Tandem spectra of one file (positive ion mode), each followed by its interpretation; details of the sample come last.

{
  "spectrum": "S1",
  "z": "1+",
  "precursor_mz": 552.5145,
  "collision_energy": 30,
  "ions": [[81.0706, 100, "C6H9+"], [95.0860, 54, "C7H11+"], [123.1171, 53, "C9H15+"], [109.1020, 49, "C8H13+"], [107.0860, 49, "C8H11+"], [121.1017, 46, "C9H13+"], [135.1173, 27, "C10H15+"], [163.1481, 25, "C12H19+"], [149.1322, 25, "C11H17+"], [67.0549, 24, "C5H7+"]]
}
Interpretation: Composition C38H66NO+; not identified further. RT 38.2 min.

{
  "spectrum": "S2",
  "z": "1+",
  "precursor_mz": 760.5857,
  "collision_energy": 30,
  "ions": [[619.5687, 100, "C40H75O4+"], [620.5670, 48], [184.0742, 35, "C5H15NO4P+"], [95.0860, 34, "C7H11+"], [109.1017, 28, "C8H13+"], [81.0707, 26, "C6H9+"], [69.0706, 22, "C5H9+"], [57.0709, 22, "C4H9+"], [71.0863, 21, "C5H11+"], [111.1173, 20, "C8H15+"]]
}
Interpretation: Composition C42H83NO8P+; not identified further. Class: Glycerophospholipids. RT 38.2 min.

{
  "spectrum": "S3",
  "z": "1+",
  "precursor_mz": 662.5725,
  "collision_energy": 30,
  "ions": [[339.2894, 100, "C21H39O3+"], [121.1018, 27, "C9H13+"], [81.0707, 27, "C6H9+"], [340.2928, 21], [95.0865, 20, "C7H11+"], [495.2658, 19], [570.9143, 15], [241.7570, 14], [505.6549, 13], [550.8090, 13]]
}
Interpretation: Tentative composition C41H76NO5+. RT 38.2 min.

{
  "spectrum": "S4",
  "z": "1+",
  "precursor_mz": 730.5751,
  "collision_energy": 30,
  "ions": [[339.2894, 100, "C21H39O3+"], [83.0863, 23, "C6H11+"], [69.0706, 21, "C5H9+"], [97.1017, 18, "C7H13+"], [95.0862, 18, "C7H11+"], [340.2924, 17], [392.2902, 14], [294.3155, 14, "C20H40N+"], [81.0707, 13, "C6H9+"], [121.1020, 13, "C9H13+"]]
}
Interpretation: Composition C41H81NO7P+; not identified further. RT 38.4 min.

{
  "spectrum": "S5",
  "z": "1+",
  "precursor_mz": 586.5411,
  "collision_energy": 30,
  "ions": [[313.2739, 100, "C19H37O3+"], [57.0708, 25, "C4H9+"], [71.0862, 23, "C5H11+"], [551.5012, 22], [95.0859, 22, "C7H11+"], [314.2773, 20], [341.3069, 12, "C21H41O3+"], [85.1019, 12, "C6H13+"], [552.5039, 10], [83.0862, 10, "C6H11+"]]
}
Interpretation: C35H72NO5+; most likely C35H68O5 as [M+NH4]+. No structure assigned. Class: Glycerolipids. RT 38.5 min.

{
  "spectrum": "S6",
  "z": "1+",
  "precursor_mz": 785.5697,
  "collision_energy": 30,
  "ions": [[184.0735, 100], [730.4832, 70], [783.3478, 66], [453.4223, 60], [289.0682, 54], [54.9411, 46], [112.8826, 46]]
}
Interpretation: No annotation. RT 38.5 min.

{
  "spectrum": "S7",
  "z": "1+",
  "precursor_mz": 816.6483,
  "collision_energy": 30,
  "ions": [[184.0737, 100, "C5H15NO4P+"], [86.0971, 6, "C5H12N+"], [185.0774, 5], [125.0001, 4]]
}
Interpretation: [M+H]+ of PC 38:1, C46H90NO8P (rule-based lipid annotation). RT 38.6 min.

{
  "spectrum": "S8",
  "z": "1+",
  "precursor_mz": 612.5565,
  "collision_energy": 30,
  "ions": [[313.2739, 100, "C19H37O3+"], [339.2897, 70, "C21H39O3+"], [95.0862, 29, "C7H11+"], [577.5189, 22], [57.0708, 19, "C4H9+"], [71.0864, 19, "C5H11+"], [83.0862, 18, "C6H11+"], [81.0707, 15, "C6H9+"], [314.2761, 15], [340.2918, 15]]
}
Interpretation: DG 16:0_18:1, C37H70O5, [M+NH4]+; diacylglycerol by its class-specific fragments. Chain lengths come from the fragments; sn-positions and double-bond positions are open. RT 38.6 min.

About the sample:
Study organism: Reticulitermes speratus
Instrument: Q Exactive
This injection: isolate: SMC_MT548; organism: Reticulitermes speratus; tissue: Soldier midgut content
